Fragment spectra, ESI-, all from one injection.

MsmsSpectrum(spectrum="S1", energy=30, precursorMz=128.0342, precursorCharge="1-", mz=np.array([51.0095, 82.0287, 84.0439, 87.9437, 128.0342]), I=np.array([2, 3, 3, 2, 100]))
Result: Composition C5H6NO3-; not identified further. Estimated probability 0.92. It comes off at 8.0 min.
Annotated peaks: 128.0342 = C5H6NO3- precursor | 84.0439 = C4H6NO- | 82.0287 = C4H4NO- | 51.0095 = H3O3-

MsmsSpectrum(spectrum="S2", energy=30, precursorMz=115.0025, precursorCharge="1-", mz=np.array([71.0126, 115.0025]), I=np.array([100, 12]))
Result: Ion C4H3O4-, likely [M-H]- of C4H4O4; structure open. Estimated probability 0.92. It comes off at 8.2 min.
Chance of each structure for C4H4O4 [M-H]-: Fumaric acid, O=C(O)C=CC(=O)O 41% | 3-hydroxy-4-oxobut-2-enoic acid, O=CC(O)=CC(=O)O 4% | not listed 55%
Annotated peaks: 115.0025 = C4H3O4- precursor | 71.0126 = C3H3O2-

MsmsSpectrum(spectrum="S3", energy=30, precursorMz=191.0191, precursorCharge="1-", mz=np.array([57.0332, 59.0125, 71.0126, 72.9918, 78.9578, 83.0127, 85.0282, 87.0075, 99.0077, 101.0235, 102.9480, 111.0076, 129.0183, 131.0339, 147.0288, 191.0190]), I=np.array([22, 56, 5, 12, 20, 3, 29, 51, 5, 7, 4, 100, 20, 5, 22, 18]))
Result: Ion C6H7O7-, likely [M-H]- of C6H8O7; structure open. Estimated probability 0.99. It comes off at 8.1 min.
Chance of each structure for C6H8O7 [M-H]-: Citric acid, O=C(O)CC(O)(CC(=O)O)C(=O)O 44% | Isocitric acid, O=C(O)CC(C(=O)O)C(O)C(=O)O 8% | 2,3,4,5-tetrahydroxy-6-oxohex-2-enoic acid, O=CC(O)C(O)C(O)=C(O)C(=O)O 7% | not listed 41%
Annotated peaks: 191.0190 = C6H7O7- precursor | 147.0288 = C5H7O5- | 129.0183 = C5H5O4- | 111.0076 = C5H3O3- | 101.0235 = C4H5O3- | 99.0077 = C4H3O3- | 87.0075 = C3H3O3- | 85.0282 = C4H5O2- | 72.9918 = C2HO3- | 71.0126 = C3H3O2- | 59.0125 = C2H3O2- | 57.0332 = C3H5O-

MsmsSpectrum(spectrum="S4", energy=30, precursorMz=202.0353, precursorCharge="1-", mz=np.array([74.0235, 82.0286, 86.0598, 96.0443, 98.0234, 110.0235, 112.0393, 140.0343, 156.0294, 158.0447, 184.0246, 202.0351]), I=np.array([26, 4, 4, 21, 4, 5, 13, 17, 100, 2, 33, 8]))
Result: Composition C7H8NO6-; not identified further. Likely class: Carboxylic acids and derivatives. Estimated probability 1.00. It comes off at 8.1 min.
Annotated peaks: 202.0351 = C7H8NO6- precursor | 184.0246 = C7H6NO5- | 156.0294 = C6H6NO4- | 140.0343 = C6H6NO3- | 112.0393 = C5H6NO2- | 110.0235 = C5H4NO2- | 96.0443 = C5H6NO- | 86.0598 = C4H8NO- | 82.0286 = C4H4NO- | 74.0235 = C2H4NO2-

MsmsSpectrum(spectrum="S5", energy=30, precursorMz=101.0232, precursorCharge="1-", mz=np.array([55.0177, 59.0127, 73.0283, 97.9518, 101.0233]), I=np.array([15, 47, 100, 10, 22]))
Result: Composition C4H5O3-; not identified further. May be an in-source fragment. Estimated probability 0.91. It comes off at 8.0 min.
Annotated peaks: 101.0233 = C4H5O3- precursor | 73.0283 = C3H5O2- | 59.0127 = C2H3O2- | 55.0177 = C3H3O-

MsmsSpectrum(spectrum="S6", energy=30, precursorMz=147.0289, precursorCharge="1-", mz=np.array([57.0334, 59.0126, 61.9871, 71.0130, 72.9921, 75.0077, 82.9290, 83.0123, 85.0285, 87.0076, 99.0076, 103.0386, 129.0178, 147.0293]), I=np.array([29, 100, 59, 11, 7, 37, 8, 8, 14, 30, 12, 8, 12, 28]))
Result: Composition C5H7O5-; not identified further. Estimated probability 1.00. It comes off at 8.1 min.
Annotated peaks: 147.0293 = C5H7O5- precursor | 129.0178 = C5H5O4- | 103.0386 = C4H7O3- | 99.0076 = C4H3O3- | 87.0076 = C3H3O3- | 85.0285 = C4H5O2- | 83.0123 = C4H3O2- | 75.0077 = C2H3O3- | 72.9921 = C2HO3- | 71.0130 = C3H3O2- | 59.0126 = C2H3O2- | 57.0334 = C3H5O-

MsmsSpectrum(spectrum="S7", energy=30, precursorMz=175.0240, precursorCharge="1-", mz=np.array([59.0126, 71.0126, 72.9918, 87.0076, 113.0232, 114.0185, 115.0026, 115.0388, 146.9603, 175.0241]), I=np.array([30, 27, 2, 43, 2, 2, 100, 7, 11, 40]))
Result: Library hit: Ascorbic acid; C6H8O6; [M-H]-; O=C1OC(C(O)CO)C(O)=C1O. Could also be OCC(O)c1oc(O)c(O)c1O. Class: Dihydrofurans. It comes off at 8.0 min.
Annotated peaks: 175.0241 = C6H7O6- precursor | 115.0026 = C4H3O4- | 113.0232 = C5H5O3- | 87.0076 = C3H3O3- | 72.9918 = C2HO3- | 71.0126 = C3H3O2- | 59.0126 = C2H3O2-

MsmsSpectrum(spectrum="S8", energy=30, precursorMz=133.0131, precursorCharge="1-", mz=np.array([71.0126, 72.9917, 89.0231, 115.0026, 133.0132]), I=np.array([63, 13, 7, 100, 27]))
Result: Composition C4H5O5-; not identified further. Estimated probability 0.92. It comes off at 8.1 min.
Annotated peaks: 133.0132 = C4H5O5- precursor | 115.0026 = C4H3O4- | 89.0231 = C3H5O3- | 72.9917 = C2HO3- | 71.0126 = C3H3O2-

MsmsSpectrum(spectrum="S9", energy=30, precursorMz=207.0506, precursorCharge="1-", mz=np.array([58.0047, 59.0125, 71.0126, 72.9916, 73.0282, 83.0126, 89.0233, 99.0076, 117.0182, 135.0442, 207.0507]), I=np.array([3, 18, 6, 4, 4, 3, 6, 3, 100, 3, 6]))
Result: Composition C7H11O7-; not identified further. Estimated probability 1.00. It comes off at 8.2 min.
Annotated peaks: 207.0507 = C7H11O7- precursor | 117.0182 = C4H5O4- | 89.0233 = C3H5O3- | 72.9916 = C2HO3- | 71.0126 = C3H3O2- | 59.0125 = C2H3O2-

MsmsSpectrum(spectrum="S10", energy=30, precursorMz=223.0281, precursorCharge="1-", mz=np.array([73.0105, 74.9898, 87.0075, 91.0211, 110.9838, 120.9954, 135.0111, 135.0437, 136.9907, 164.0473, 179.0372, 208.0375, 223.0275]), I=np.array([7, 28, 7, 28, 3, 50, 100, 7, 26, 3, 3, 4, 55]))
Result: Ion C7H11O6S-, likely [M-H]- of C7H12O6S; structure open. Estimated probability 1.00. It comes off at 8.2 min.
Chance of each structure for C7H12O6S [M-H]-: O=C(O)C(O)CCSCC(O)C(=O)O (in silico) 16% | CC(O)(CSCC(O)C(=O)O)C(=O)O (in silico) 3% | not listed 81%
Annotated peaks: 223.0275 = C7H11O6S- precursor | 136.9907 = C3H5O4S- | 135.0111 = C4H7O3S- | 120.9954 = C3H5O3S- | 91.0211 = C3H7OS- | 87.0075 = C3H3O3- | 74.9898 = C2H3OS- | 73.0105 = C3H5S-

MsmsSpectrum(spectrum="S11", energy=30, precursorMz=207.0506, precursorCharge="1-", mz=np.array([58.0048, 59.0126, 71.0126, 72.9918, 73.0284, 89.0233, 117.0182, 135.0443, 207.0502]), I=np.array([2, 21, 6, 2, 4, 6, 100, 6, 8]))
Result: Composition C7H11O7-; not identified further. Estimated probability 1.00. It comes off at 8.1 min.
Annotated peaks: 207.0502 = C7H11O7- precursor | 117.0182 = C4H5O4- | 89.0233 = C3H5O3- | 73.0284 = C3H5O2- | 71.0126 = C3H3O2- | 59.0126 = C2H3O2-

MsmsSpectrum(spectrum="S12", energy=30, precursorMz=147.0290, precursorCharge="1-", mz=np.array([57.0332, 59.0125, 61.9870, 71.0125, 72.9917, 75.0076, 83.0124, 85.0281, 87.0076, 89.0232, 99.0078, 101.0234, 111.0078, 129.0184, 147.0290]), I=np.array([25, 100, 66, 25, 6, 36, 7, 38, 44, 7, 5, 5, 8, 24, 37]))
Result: Composition C5H7O5-; not identified further. Estimated probability 1.00. It comes off at 8.1 min.
Annotated peaks: 147.0290 = C5H7O5- precursor | 129.0184 = C5H5O4- | 111.0078 = C5H3O3- | 101.0234 = C4H5O3- | 99.0078 = C4H3O3- | 89.0232 = C3H5O3- | 87.0076 = C3H3O3- | 85.0281 = C4H5O2- | 83.0124 = C4H3O2- | 75.0076 = C2H3O3- | 72.9917 = C2HO3- | 71.0125 = C3H3O2- | 59.0125 = C2H3O2- | 57.0332 = C3H5O-

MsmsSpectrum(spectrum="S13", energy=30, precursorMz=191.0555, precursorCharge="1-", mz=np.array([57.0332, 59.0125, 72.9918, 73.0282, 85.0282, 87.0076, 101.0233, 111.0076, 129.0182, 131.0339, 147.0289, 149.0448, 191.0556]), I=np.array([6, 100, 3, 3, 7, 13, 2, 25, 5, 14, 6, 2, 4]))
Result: Composition C7H11O6-; not identified further. Estimated probability 0.99. It comes off at 8.2 min.
Annotated peaks: 191.0556 = C7H11O6- precursor | 147.0289 = C5H7O5- | 131.0339 = C5H7O4- | 129.0182 = C5H5O4- | 111.0076 = C5H3O3- | 87.0076 = C3H3O3- | 85.0282 = C4H5O2- | 59.0125 = C2H3O2- | 57.0332 = C3H5O-

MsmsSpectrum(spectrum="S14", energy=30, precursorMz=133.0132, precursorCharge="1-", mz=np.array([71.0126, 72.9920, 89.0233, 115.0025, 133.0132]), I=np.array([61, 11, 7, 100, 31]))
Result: Composition C4H5O5-; not identified further. Likely class: Hydroxy acids and derivatives. Estimated probability 1.00. It comes off at 8.2 min.
Annotated peaks: 133.0132 = C4H5O5- precursor | 115.0025 = C4H3O4- | 89.0233 = C3H5O3- | 72.9920 = C2HO3- | 71.0126 = C3H3O2-

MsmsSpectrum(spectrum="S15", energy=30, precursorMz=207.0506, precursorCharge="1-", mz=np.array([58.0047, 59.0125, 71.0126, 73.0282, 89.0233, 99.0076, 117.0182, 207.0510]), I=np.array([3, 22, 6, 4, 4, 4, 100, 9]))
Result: Composition C7H11O7-; not identified further. Estimated probability 1.00. It comes off at 8.0 min.
Annotated peaks: 207.0510 = C7H11O7- precursor | 117.0182 = C4H5O4- | 89.0233 = C3H5O3- | 71.0126 = C3H3O2- | 59.0125 = C2H3O2-

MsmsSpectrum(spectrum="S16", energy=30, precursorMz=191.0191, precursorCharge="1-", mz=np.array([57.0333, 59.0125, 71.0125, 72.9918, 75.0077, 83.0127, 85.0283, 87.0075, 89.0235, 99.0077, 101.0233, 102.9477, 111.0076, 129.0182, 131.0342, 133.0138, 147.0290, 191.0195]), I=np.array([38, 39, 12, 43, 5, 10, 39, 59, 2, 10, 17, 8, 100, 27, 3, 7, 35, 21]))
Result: Ion C6H7O7-, likely [M-H]- of C6H8O7; structure open. Estimated probability 0.98. It comes off at 8.0 min.
Chance of each structure for C6H8O7 [M-H]-: Citric acid, O=C(O)CC(O)(CC(=O)O)C(=O)O 43% | Isocitric acid, O=C(O)CC(C(=O)O)C(O)C(=O)O 8% | 2,3,4,5-tetrahydroxy-6-oxohex-2-enoic acid, O=CC(O)C(O)C(O)=C(O)C(=O)O 7% | not listed 42%
Annotated peaks: 191.0195 = C6H7O7- precursor | 147.0290 = C5H7O5- | 133.0138 = C4H5O5- | 129.0182 = C5H5O4- | 111.0076 = C5H3O3- | 101.0233 = C4H5O3- | 99.0077 = C4H3O3- | 87.0075 = C3H3O3- | 85.0283 = C4H5O2- | 83.0127 = C4H3O2- | 75.0077 = C2H3O3- | 72.9918 = C2HO3- | 71.0125 = C3H3O2- | 59.0125 = C2H3O2- | 57.0333 = C3H5O-

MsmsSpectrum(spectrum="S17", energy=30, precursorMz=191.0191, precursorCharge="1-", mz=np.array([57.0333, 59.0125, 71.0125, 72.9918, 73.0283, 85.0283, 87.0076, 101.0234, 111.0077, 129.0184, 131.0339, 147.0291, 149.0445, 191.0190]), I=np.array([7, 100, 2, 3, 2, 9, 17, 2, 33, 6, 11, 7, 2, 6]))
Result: Ion C6H7O7-, likely [M-H]- of C6H8O7; structure open. Estimated probability 0.98. It comes off at 8.2 min.
Chance of each structure for C6H8O7 [M-H]-: Citric acid, O=C(O)CC(O)(CC(=O)O)C(=O)O 44% | Isocitric acid, O=C(O)CC(C(=O)O)C(O)C(=O)O 8% | 2,3,4,5-tetrahydroxy-6-oxohex-2-enoic acid, O=CC(O)C(O)C(O)=C(O)C(=O)O 7% | not listed 41%
Annotated peaks: 191.0190 = C6H7O7- precursor | 147.0291 = C5H7O5- | 129.0184 = C5H5O4- | 111.0077 = C5H3O3- | 87.0076 = C3H3O3- | 85.0283 = C4H5O2- | 59.0125 = C2H3O2- | 57.0333 = C3H5O-

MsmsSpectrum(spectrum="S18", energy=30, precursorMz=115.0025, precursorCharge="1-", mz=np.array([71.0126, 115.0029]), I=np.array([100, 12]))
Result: Ion C4H3O4-, likely [M-H]- of C4H4O4; structure open. Estimated probability 0.90. It comes off at 8.1 min.
Chance of each structure for C4H4O4 [M-H]-: Fumaric acid, O=C(O)C=CC(=O)O 41% | 3-hydroxy-4-oxobut-2-enoic acid, O=CC(O)=CC(=O)O 3% | not listed 56%
Annotated peaks: 115.0029 = C4H3O4- precursor | 71.0126 = C3H3O2-

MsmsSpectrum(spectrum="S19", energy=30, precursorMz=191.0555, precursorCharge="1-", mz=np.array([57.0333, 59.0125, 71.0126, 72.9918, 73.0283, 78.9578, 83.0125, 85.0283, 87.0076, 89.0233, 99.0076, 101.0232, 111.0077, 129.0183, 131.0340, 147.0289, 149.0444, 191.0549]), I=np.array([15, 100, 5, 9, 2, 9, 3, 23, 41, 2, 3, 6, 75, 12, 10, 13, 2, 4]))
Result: Composition C7H11O6-; not identified further. Estimated probability 0.99. It comes off at 8.1 min.
Annotated peaks: 191.0549 = C7H11O6- precursor | 147.0289 = C5H7O5- | 131.0340 = C5H7O4- | 129.0183 = C5H5O4- | 111.0077 = C5H3O3- | 101.0232 = C4H5O3- | 87.0076 = C3H3O3- | 85.0283 = C4H5O2- | 72.9918 = C2HO3- | 71.0126 = C3H3O2- | 59.0125 = C2H3O2- | 57.0333 = C3H5O-

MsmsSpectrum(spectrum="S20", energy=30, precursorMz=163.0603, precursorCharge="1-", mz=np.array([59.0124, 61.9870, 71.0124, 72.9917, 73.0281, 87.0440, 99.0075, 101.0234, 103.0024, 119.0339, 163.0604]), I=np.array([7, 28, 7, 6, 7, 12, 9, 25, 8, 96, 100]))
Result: Tentative composition C6H11O5-. Estimated probability 0.83. It comes off at 8.0 min.
Annotated peaks: 163.0604 = C6H11O5- precursor | 119.0339 = C4H7O4- | 103.0024 = C3H3O4- | 101.0234 = C4H5O3- | 99.0075 = C4H3O3- | 87.0440 = C4H7O2- | 73.0281 = C3H5O2- | 72.9917 = C2HO3- | 71.0124 = C3H3O2- | 59.0124 = C2H3O2-

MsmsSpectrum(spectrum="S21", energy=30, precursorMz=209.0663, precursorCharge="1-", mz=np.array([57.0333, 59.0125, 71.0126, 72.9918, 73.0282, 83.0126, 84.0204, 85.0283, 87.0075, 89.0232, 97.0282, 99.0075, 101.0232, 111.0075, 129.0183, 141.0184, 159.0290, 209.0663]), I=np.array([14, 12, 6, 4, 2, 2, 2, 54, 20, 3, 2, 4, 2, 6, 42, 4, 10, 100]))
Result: Ion C7H13O7-, likely [M-H]- of C7H14O7; structure open. Estimated probability 0.99. It comes off at 8.0 min.
Chance of each structure for C7H14O7 [M-H]-: 2,4,5,6-tetrahydroxy-3-methoxyhexanoic acid, COC(C(O)C(=O)O)C(O)C(O)CO (in silico) 12% | COC(CO)C(O)C(O)C(O)C(=O)O (in silico) 3% | not listed 85%
Annotated peaks: 209.0663 = C7H13O7- precursor | 159.0290 = C6H7O5- | 141.0184 = C6H5O4- | 129.0183 = C5H5O4- | 111.0075 = C5H3O3- | 99.0075 = C4H3O3- | 89.0232 = C3H5O3- | 87.0075 = C3H3O3- | 85.0283 = C4H5O2- | 83.0126 = C4H3O2- | 72.9918 = C2HO3- | 71.0126 = C3H3O2- | 59.0125 = C2H3O2- | 57.0333 = C3H5O-

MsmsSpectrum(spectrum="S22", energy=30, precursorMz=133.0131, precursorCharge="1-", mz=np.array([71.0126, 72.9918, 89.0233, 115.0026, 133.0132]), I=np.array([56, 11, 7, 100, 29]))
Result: Composition C4H5O5-; not identified further. Estimated probability 0.92. It comes off at 8.1 min.
Annotated peaks: 133.0132 = C4H5O5- precursor | 115.0026 = C4H3O4- | 89.0233 = C3H5O3- | 72.9918 = C2HO3- | 71.0126 = C3H3O2-

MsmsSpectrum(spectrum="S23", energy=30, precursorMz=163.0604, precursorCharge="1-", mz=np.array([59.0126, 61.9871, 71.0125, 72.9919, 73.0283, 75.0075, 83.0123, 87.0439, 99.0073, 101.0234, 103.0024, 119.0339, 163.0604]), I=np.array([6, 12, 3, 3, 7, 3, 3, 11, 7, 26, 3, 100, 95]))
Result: Tentative composition C6H11O5-. Estimated probability 0.83. It comes off at 8.1 min.
Annotated peaks: 163.0604 = C6H11O5- precursor | 119.0339 = C4H7O4- | 101.0234 = C4H5O3- | 99.0073 = C4H3O3- | 87.0439 = C4H7O2- | 73.0283 = C3H5O2- | 59.0126 = C2H3O2-

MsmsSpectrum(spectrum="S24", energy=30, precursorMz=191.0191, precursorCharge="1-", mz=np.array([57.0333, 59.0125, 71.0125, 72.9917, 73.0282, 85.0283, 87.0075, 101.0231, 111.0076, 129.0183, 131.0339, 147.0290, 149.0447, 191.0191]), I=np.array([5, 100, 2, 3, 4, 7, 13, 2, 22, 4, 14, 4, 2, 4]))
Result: Ion C6H7O7-, likely [M-H]- of C6H8O7; structure open. Estimated probability 0.98. It comes off at 8.2 min.
Chance of each structure for C6H8O7 [M-H]-: Citric acid, O=C(O)CC(O)(CC(=O)O)C(=O)O 43% | Isocitric acid, O=C(O)CC(C(=O)O)C(O)C(=O)O 8% | 2,3,4,5-tetrahydroxy-6-oxohex-2-enoic acid, O=CC(O)C(O)C(O)=C(O)C(=O)O 7% | not listed 42%
Annotated peaks: 191.0191 = C6H7O7- precursor | 147.0290 = C5H7O5- | 111.0076 = C5H3O3- | 87.0075 = C3H3O3- | 85.0283 = C4H5O2- | 59.0125 = C2H3O2- | 57.0333 = C3H5O-

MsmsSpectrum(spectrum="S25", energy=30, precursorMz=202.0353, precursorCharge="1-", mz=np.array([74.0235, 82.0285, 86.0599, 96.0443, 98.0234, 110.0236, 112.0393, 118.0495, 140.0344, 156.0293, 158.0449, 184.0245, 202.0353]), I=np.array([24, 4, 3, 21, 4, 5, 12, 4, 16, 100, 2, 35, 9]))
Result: Composition C7H8NO6-; not identified further. Likely class: Carboxylic acids and derivatives. Estimated probability 1.00. It comes off at 8.2 min.
Annotated peaks: 202.0353 = C7H8NO6- precursor | 184.0245 = C7H6NO5- | 156.0293 = C6H6NO4- | 140.0344 = C6H6NO3- | 118.0495 = C4H8NO3- | 112.0393 = C5H6NO2- | 110.0236 = C5H4NO2- | 96.0443 = C5H6NO- | 82.0285 = C4H4NO- | 74.0235 = C2H4NO2-

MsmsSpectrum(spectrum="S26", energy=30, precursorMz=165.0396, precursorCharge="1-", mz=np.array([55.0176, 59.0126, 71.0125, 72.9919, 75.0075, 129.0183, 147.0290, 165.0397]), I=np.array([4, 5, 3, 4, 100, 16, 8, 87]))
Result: Composition C5H9O6-; not identified further. Likely class: Organooxygen compounds. Estimated probability 1.00. It comes off at 8.2 min.
Annotated peaks: 165.0397 = C5H9O6- precursor | 147.0290 = C5H7O5- | 129.0183 = C5H5O4- | 75.0075 = C2H3O3- | 59.0126 = C2H3O2- | 55.0176 = C3H3O-

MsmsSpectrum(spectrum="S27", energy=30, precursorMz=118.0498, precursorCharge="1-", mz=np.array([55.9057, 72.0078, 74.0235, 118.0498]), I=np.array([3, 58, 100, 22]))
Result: Ion C4H8NO3-, likely [M-H]- of C4H9NO3; structure open. Estimated probability 0.90. It comes off at 8.1 min.
Chance of each structure for C4H9NO3 [M-H]-: threonine, CC(O)C(N)C(=O)O 12% | O-methylserine, COCC(N)C(=O)O 5% | not listed 83%
Annotated peaks: 118.0498 = C4H8NO3- precursor | 74.0235 = C2H4NO2- | 72.0078 = C2H2NO2-

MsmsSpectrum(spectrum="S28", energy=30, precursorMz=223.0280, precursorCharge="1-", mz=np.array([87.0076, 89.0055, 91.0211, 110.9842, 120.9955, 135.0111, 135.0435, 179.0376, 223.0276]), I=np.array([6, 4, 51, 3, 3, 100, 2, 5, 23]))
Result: Ion C7H11O6S-, likely [M-H]- of C7H12O6S; structure open. Estimated probability 0.91. It comes off at 8.1 min.
Chance of each structure for C7H12O6S [M-H]-: O=C(O)C(O)CCSCC(O)C(=O)O (in silico) 14% | not listed 86%
Annotated peaks: 223.0276 = C7H11O6S- precursor | 179.0376 = C6H11O4S- | 135.0111 = C4H7O3S- | 91.0211 = C3H7OS- | 89.0055 = C3H5OS- | 87.0076 = C3H3O3-

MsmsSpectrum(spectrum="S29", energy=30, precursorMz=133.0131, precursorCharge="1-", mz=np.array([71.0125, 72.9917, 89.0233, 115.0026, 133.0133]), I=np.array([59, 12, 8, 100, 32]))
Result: Composition C4H5O5-; not identified further. Estimated probability 0.92. It comes off at 8.0 min.
Annotated peaks: 133.0133 = C4H5O5- precursor | 115.0026 = C4H3O4- | 89.0233 = C3H5O3- | 72.9917 = C2HO3- | 71.0125 = C3H3O2-

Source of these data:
Source: Arabidopsis thaliana
Mass spectrometer: Thermo Q Exactive HF hybrid Orbitrap
Method: HILIC amide, negative mode
Material: plant tissue
Title: Arabidopsis Nit1 knockout metabolomics
Accession: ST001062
